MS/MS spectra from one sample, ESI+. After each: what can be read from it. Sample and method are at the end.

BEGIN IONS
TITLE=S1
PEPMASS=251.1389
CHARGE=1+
251.1400 999 C13H19N2O3+ precursor
247.1035 31
241.1349 32
234.1131 39 C13H16NO3+ loss of NH3
233.1281 44
233.0813 153
233.0452 126
229.0928 69
221.1658 59
221.1292 40 C12H17N2O2+ loss of CH2O
211.1456 45
209.1294 43 C11H17N2O2+ loss of C2H2O
206.1179 33 C12H16NO2+ loss of CH3NO
205.1352 55 C12H17N2O+ loss of CH2O2
194.0822 44 C10H12NO3+ loss of C3H7N
191.1187 550 C11H15N2O+ loss of C2H4O2
173.1082 41 C11H13N2+ loss of C2H6O3
166.0867 35 C9H12NO2+ loss of C4H7NO
165.1024 34 C9H13N2O+ loss of C4H6O2
164.0948 160 C9H12N2O+•
164.0713 202 C9H10NO2+ loss of C4H9NO
161.1083 43 C10H13N2+ loss of C3H6O3
135.0450 38 C8H7O2+
127.0394 39 C6H7O3+
105.0706 190 C8H9+
96.0451 37 C5H6NO+
81.0706 37 C6H9+
81.0342 44 C5H5O+
END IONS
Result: Ion formula C13H19N2O3+; adduct and structure open. (p = 1.00). RT = 563 s

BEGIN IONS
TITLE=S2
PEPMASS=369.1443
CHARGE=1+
369.1398 394
351.1363 89 C20H19N2O4+ loss of H2O
351.0944 82
341.1493 104
327.1709 92
323.1393 661
305.1504 229
295.1451 129 C18H19N2O2+ loss of C2H2O3
266.0811 72
259.1443 129
238.1087 75 C12H16NO4+
228.1030 73 C14H14NO2+
222.0736 106
217.0977 167 C12H13N2O2+
210.1132 491 C11H16NO3+
207.0665 262 C11H11O4+
192.1012 69
182.0814 70 C9H12NO3+
178.0869 999 C10H12NO2+
160.0765 163 C10H10NO+
136.0762 876 C8H10NO+
136.0395 71 C7H6NO2+
132.0813 841 C9H10N+
107.0493 138 C7H7O+
86.0972 193 C5H12N+
81.0341 125 C5H5O+
72.0815 117 C4H10N+
70.0658 146 C4H8N+
END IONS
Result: Tentative composition C20H21N2O5+. Class: Carboxylic acids and derivatives. (p = 0.89). RT = 564 s

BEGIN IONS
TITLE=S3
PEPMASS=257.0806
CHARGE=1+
257.0791 173 C15H13O4+ precursor
229.0864 508 C14H13O3+ loss of CO
225.0555 106 C14H9O3+ loss of CH4O
201.0916 55 C13H13O2+ loss of C2O2
197.0603 179 C13H9O2+ loss of C2H4O2
187.0751 50
169.0652 305 C12H9O+ loss of C3H4O3
141.0704 43 C11H9+
81.0342 999 C5H5O+
END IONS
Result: Ion formula C15H13O4+; adduct and structure open. (p = 1.00). RT = 568 s

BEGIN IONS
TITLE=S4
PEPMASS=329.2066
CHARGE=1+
311.1335 152
301.1130 58
301.0894 52
283.1410 45
244.1180 134 C11H18NO5+ loss of C5H11N
228.0856 169
227.0769 63
212.1290 50 C11H18NO3+
201.0553 228
200.0904 66
198.1129 48 C10H16NO3+
190.1240 86
186.0916 148
184.1337 327 C10H18NO2+
166.1232 116 C10H16NO+
154.0867 68 C8H12NO2+
137.0599 49 C8H9O2+
121.0292 54 C7H5O2+
120.0814 54 C8H10N+
118.0871 59 C5H12NO2+
113.0607 100 C6H9O2+
99.0445 132 C5H7O2+
95.0133 104 C5H3O2+
86.0972 999 C5H12N+
84.0450 50 C4H6NO+
81.0342 89 C5H5O+
72.0816 406 C4H10N+
70.0660 63 C4H8N+
END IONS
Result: Ion C16H29N2O5+, likely [M+H]+ of C16H28N2O5; structure open. Class: Carboxylic acids and derivatives. (p = 0.95). RT = 560 s

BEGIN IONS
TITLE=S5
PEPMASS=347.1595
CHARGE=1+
347.1552 220
329.1512 140 C18H21N2O4+ loss of H2O
329.1108 89
325.1354 201
319.2031 73
303.1126 85
301.1535 73
301.1085 999 C17H17O5+ loss of CH6N2
299.0931 189
297.0782 85
286.0845 109 C16H14O5+•
233.1303 68 C13H17N2O2+
230.1183 99 C14H16NO2+
206.1183 841 C12H16NO2+
202.0863 101 C12H12NO2+
200.0719 71 C12H10NO2+
181.0983 127 C9H13N2O2+
165.1035 76 C9H13N2O+
154.0867 351 C8H12NO2+
149.0603 73 C9H9O2+
147.0449 76 C9H7O2+
137.0601 341 C8H9O2+
120.0812 119 C8H10N+
107.0495 108 C7H7O+
86.0969 206 C5H12N+
81.0340 104 C5H5O+
72.0816 78 C4H10N+
70.0658 122 C4H8N+
END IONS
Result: Ion formula C18H23N2O5+; adduct and structure open. (p = 1.00). RT = 569 s

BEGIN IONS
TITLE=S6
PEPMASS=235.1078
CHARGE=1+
235.1091 999 C12H15N2O3+ precursor
218.0808 24
217.1590 25
217.0984 431 C12H13N2O2+ loss of H2O
217.0502 207
207.1141 86 C11H15N2O2+ loss of CO
199.0393 24
194.0812 65 C10H12NO3+ loss of C2H3N
191.1186 228 C11H15N2O+ loss of CO2
190.0868 42 C11H12NO2+ loss of CH3NO
189.1055 64
189.0560 82 C11H9O3+ loss of CH6N2
176.0507 26
176.0142 45
175.0755 28 C11H11O2+ loss of CH4N2O
161.0967 27 C11H13O+ loss of CH2N2O2
149.1079 26 C9H13N2+ loss of C3H2O3
148.0995 33
147.0923 39 C9H11N2+ loss of C3H4O3
140.1073 164
121.0652 80 C8H9O+
120.0810 71 C8H10N+
111.0448 23 C6H7O2+
98.9758 28
93.0705 26 C7H9+
86.0970 32
81.0342 36 C5H5O+
60.0452 22 C2H6NO+
END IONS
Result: Ion formula C12H15N2O3+; adduct and structure open. (p = 0.99). RT = 560 s

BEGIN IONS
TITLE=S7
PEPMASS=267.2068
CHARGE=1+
267.2077 999 C15H27N2O2+ precursor
245.0703 83
239.1758 61 C13H23N2O2+ loss of C2H4
227.0597 48
166.1232 82 C10H16NO+
154.0868 70 C8H12NO2+
142.1231 843 C8H16NO+
70.0660 112 C4H8N+
END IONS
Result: Ion formula C15H27N2O2+; adduct and structure open. (p = 0.98). RT = 560 s

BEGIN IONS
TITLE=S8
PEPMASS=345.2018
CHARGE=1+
328.1193 65
327.1711 45
327.1342 44
327.0964 45
313.1081 86
299.2141 47
299.1410 124
299.1029 84
257.0423 279
255.1127 87
219.1864 105 C14H23N2+
219.1130 179
193.0858 110
186.1130 999 C9H16NO3+
183.1134 209 C9H15N2O2+
168.1020 185 C9H14NO2+
165.1029 147 C9H13N2O+
163.0394 414 C9H7O3+
137.0599 123 C8H9O2+
132.1025 148 C6H14NO2+
86.0972 311 C5H12N+
81.0341 45 C5H5O+
72.0816 728 C4H10N+
70.0659 68 C4H8N+
END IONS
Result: Ion C16H29N2O6+, likely [M+H]+ of C16H28N2O6; structure open. (p = 0.96). RT = 559 s

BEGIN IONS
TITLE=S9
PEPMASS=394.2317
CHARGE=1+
394.2335 708 C18H33N3NaO5+ precursor
377.1095 40
300.1602 52
295.1637 999 C13H24N2NaO4+ loss of C5H9NO
277.1544 57 C13H22N2NaO3+
253.1550 68 C13H21N2O3+
249.1577 95 C12H22N2NaO2+
235.1449 56 C13H19N2O2+
182.0794 78 C7H13NNaO3+
86.0972 76 C5H12N+
70.0658 41 C4H8N+
END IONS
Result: Ion C18H33N3NaO5+, likely [M+Na]+ of C18H33N3O5; structure open. (p = 0.98). RT = 567 s

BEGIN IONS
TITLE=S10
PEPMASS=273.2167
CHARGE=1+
255.1019 52
160.1337 275 C8H18NO2+
132.1023 234 C6H14NO2+
114.0920 80 C6H12NO+
108.0449 45 C6H6NO+
86.0972 999 C5H12N+
69.0706 42 C5H9+
END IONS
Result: Ion C14H29N2O3+, likely [M+H]+ of C14H28N2O3; structure open. Class: Carboxylic acids and derivatives. (p = 0.99). RT = 565 s

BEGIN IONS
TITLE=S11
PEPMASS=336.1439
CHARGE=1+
319.1294 215
318.2444 192
318.2076 140
318.1728 139
318.1342 186 C17H20NO5+ loss of H2O
309.1195 175
305.0811 137
290.1403 271 C16H20NO4+ loss of CH2O2
273.1353 276
272.1299 353 C16H18NO3+ loss of CH2O2 + H2O
262.1820 174
249.1250 147
227.1309 340 C15H17NO+•
226.1241 564 C15H16NO+
219.1140 135
194.1182 171 C11H16NO2+
192.1023 466 C11H14NO2+
178.0868 511 C10H12NO2+
166.0867 759 C9H12NO2+
144.1025 999 C7H14NO2+
136.0765 129 C8H10NO+
120.0814 887 C8H10N+
105.0706 132 C8H9+
86.0971 328 C5H12N+
81.0343 330 C5H5O+
81.0291 129
72.0817 467 C4H10N+
70.0659 412 C4H8N+
END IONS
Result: Ion C17H22NO6+, likely [M+H]+ of C17H21NO6; structure open. (p = 0.91). RT = 570 s

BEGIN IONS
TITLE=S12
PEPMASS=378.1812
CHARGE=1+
360.1414 52
319.1664 64
265.1170 49
196.0758 67 C13H10NO+
185.1084 174 C12H13N2+
184.0766 76 C12H10NO+
175.0874 199 C10H11N2O+
170.0968 139 C12H12N+
168.0812 100 C12H10N+
166.0865 75 C9H12NO2+
158.0970 999 C11H12N+
156.0815 41 C11H10N+
154.0859 42
144.0806 58 C10H10N+
120.0813 74 C8H10N+
86.0972 109 C5H12N+
70.0658 57 C4H8N+
END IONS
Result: Ion C22H24N3O3+, likely [M+H]+ of C22H23N3O3; structure open. (p = 0.99). RT = 563 s

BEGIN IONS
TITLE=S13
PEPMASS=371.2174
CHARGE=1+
371.2143 407
353.2065 79
335.1972 755 C18H27N2O4+ loss of 2 H2O
325.2133 290 C17H29N2O4+ loss of CH2O2
282.1103 85
277.1925 68 C16H25N2O2+ loss of C2H6O4
239.1769 45 C13H23N2O2+
227.1762 999 C12H23N2O2+
212.1288 658 C11H18NO3+
194.1181 303 C11H16NO2+
183.1140 94 C9H15N2O2+
97.0290 103 C5H5O2+
86.0972 126 C5H12N+
72.0814 46 C4H10N+
70.0658 84 C4H8N+
END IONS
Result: Ion formula C18H31N2O6+; adduct and structure open. (p = 0.99). RT = 560 s

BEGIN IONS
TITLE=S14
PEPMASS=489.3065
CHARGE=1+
471.1562 59
424.6769 42
392.2161 105
353.1496 62
346.2104 44
263.1396 718 C14H19N2O3+
261.0427 168
245.1104 62
243.0322 58
221.2365 41
199.1806 82 C11H23N2O+
120.0812 72 C8H10N+
116.0710 107 C5H10NO2+
102.0553 61 C4H8NO2+
86.0972 293 C5H12N+
81.0341 48 C5H5O+
72.0816 40 C4H10N+
70.0659 999 C4H8N+
END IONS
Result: Ion C26H41N4O5+, likely [M+H]+ of C26H40N4O5; structure open. Class: Polypeptides. (p = 0.94). RT = 566 s.
Ranked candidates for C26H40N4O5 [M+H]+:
CCC(C)C(NC(=O)C(N)CC(C)C)C(=O)N1CCCC1C(=O)NC(Cc1ccccc1)C(=O)O (in silico), p=0.07
CC(C)CC(N)C(=O)NC(CC(C)C)C(=O)N1CCCC1C(=O)NC(Cc1ccccc1)C(=O)O (in silico), p=0.05
CCC(C)C(N)C(=O)NC(C(=O)N1CCCC1C(=O)NC(Cc1ccccc1)C(=O)O)C(C)CC (in silico), p=0.04
CCC(C)C(N)C(=O)NC(CC(C)C)C(=O)N1CCCC1C(=O)NC(Cc1ccccc1)C(=O)O (in silico), p=0.03
other, p=0.81

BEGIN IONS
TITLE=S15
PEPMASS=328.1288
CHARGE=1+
311.1285 52
310.1178 273
300.0881 279
284.0925 137 C16H14NO4+ loss of CH4N2
282.1167 114
282.0772 93 C16H12NO4+ loss of CH6N2
272.0921 62 C15H14NO4+ loss of C2H4N2
256.0972 73 C15H14NO3+ loss of C2H4N2O
254.0815 115 C15H12NO3+ loss of C2H6N2O
238.0867 155 C15H12NO2+ loss of C2H6N2O2
228.0851 53
227.0823 999 C13H11N2O2+
226.0870 83 C14H12NO2+
213.0664 94 C12H9N2O2+
209.0720 136 C13H9N2O+
199.0872 304 C12H11N2O+
199.0391 68 C12H7O3+
184.1340 57
173.0599 45 C11H9O2+
171.0448 130 C11H7O2+
153.0542 47
121.0290 235 C7H5O2+
95.0134 44 C5H3O2+
86.0972 265 C5H12N+
84.0449 56 C4H6NO+
81.0341 64 C5H5O+
72.0815 98 C4H10N+
70.0659 63 C4H8N+
END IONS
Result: Tentative composition C17H18N3O4+. (p = 0.72). RT = 560 s

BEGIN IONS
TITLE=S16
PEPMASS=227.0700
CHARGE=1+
227.0717 196 C14H11O3+ precursor
199.0753 725 C13H11O2+ loss of CO
181.0640 61
171.0810 311 C12H11O+ loss of C2O2
157.0653 62 C11H9O+ loss of C3H2O2
153.0705 66 C12H9+ loss of C2H2O3
143.0856 48 C11H11+ loss of C3O3
86.0972 85
81.0342 999 C5H5O+
END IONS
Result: Ion formula C14H11O3+; adduct and structure open. (p = 1.00). RT = 561 s

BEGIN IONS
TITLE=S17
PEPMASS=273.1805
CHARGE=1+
256.0971 45
255.1017 93
250.0952 65
160.1338 252 C8H18NO2+
147.0921 50 C9H11N2+
132.1024 282 C6H14NO2+
114.0919 107 C6H12NO+
108.0449 43 C6H6NO+
86.0972 999 C5H12N+
69.0706 46 C5H9+
END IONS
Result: Ion C13H25N2O4+, likely [M+H]+ of C13H24N2O4; structure open. Class: Carboxylic acids and derivatives. (p = 0.95). RT = 565 s

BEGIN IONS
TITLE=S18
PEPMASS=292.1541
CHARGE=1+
292.1555 627 C16H22NO4+ precursor
274.1446 83 C16H20NO3+ loss of H2O
274.1086 71
269.0525 73
256.0975 55
251.0426 46
250.1061 87
247.1178 57
246.1131 999 C14H16NO3+ loss of C2H6O
229.0926 42
219.0891 50
218.1182 71 C13H16NO2+ loss of C3H6O2
214.0868 68 C13H12NO2+ loss of C3H10O2
204.0664 59 C11H10NO3+ loss of C5H12O
186.0554 49
166.0869 54 C9H12NO2+
165.0552 66 C9H9O3+
163.0755 49 C10H11O2+
136.0759 144 C8H10NO+
120.0813 93 C8H10N+
END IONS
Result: Ion formula C16H22NO4+; adduct and structure open. (p = 0.98). RT = 563 s

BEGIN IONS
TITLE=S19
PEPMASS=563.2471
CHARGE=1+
563.2499 999 C28H36N4NaO7+ precursor
466.1966 121 C23H29N3NaO6+ loss of C5H7NO
452.2205 62 C25H30N3O5+
416.1808 575 C19H27N3NaO6+
320.2910 30
319.1263 53 C11H19N4O7+
120.0813 32 C8H10N+
116.0710 67 C5H10NO2+
109.0287 28 C6H5O2+
95.0496 92 C6H7O+
86.0971 79 C5H12N+
78.9357 27
72.0815 31 C4H10N+
70.0658 188 C4H8N+
END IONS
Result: Ion C28H36N4NaO7+, likely [M+Na]+ of C28H36N4O7; structure open. (p = 0.97). RT = 570 s

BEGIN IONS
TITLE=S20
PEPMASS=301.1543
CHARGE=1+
301.1555 403 C17H21N2O3+ precursor
273.1596 52
269.0819 92
255.1120 65
243.1132 94 C14H15N2O2+ loss of C3H6O
241.0864 55 C15H13O3+ loss of C2H8N2
213.0914 41 C14H13O2+ loss of C3H8N2O
177.1107 42
177.0551 130 C10H9O3+
176.1076 999 C11H14NO+
154.0871 67 C8H12NO2+
153.1391 90 C9H17N2+
142.1595 718
131.0498 55 C9H7O+
86.0972 98 C5H12N+
70.0659 117 C4H8N+
END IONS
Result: Ion C17H21N2O3+, likely [M+H]+ of C17H20N2O3; structure open. (p = 0.71). RT = 568 s

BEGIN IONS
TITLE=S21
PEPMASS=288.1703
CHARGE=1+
270.1136 55
270.0778 67
260.1284 59
260.0949 40
248.1472 72
247.1447 999 C14H19N2O2+ loss of C2H3N
245.0712 45
242.1187 76 C15H16NO2+ loss of CH6N2
242.0818 67
219.1500 371 C13H19N2O+ loss of C3H3NO
202.1232 109 C13H16NO+ loss of C3H6N2O
174.1283 169 C12H16N+
120.0813 554 C8H10N+
86.0970 57 C5H12N+
81.0340 84 C5H5O+
72.0816 207 C4H10N+
END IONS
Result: Tentative composition C16H22N3O2+. (p = 0.72). RT = 561 s

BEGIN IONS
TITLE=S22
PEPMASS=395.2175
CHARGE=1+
377.1599 230
377.1047 358
367.1680 102
323.1977 105 C17H27N2O4+ loss of C3H4O2
308.1510 87 C16H22NO5+ loss of C4H9NO
300.1605 999 C18H22NO3+ loss of C2H9NO3
300.0897 168
268.0688 76
257.0440 158
250.1073 91
245.1281 112
202.0869 94 C12H12NO2+
177.0542 128
140.1439 86 C9H18N+
130.0504 115 C5H8NO3+
124.0393 82 C6H6NO2+
120.0813 138 C8H10N+
109.0286 80 C6H5O2+
96.0453 146 C5H6NO+
86.0973 411 C5H12N+
84.0453 90 C4H6NO+
81.0705 132 C6H9+
81.0340 163 C5H5O+
72.0815 155 C4H10N+
70.0657 329 C4H8N+
END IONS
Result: Ion formula C20H31N2O6+; adduct and structure open. This ion alone may not settle the call. (p = 0.94). RT = 562 s

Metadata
Source given for the study: cereal vinegar sediment (food)
Instrument: Q Exactive HF-X
Study design: Untargeted LC-MS/MS profiling of the metabolite composition of cereal vinegar sediment, a precipitate from traditional grain vinegar. Runs are replicate extracts of the same sediment in positive mode; the hepatoprotective mouse study is not part of these runs.
Method: positive mode, HSS T3, Q Exactive HF-X
Material: cereal vinegar sediment
Extract: 80% methanol
Dataset: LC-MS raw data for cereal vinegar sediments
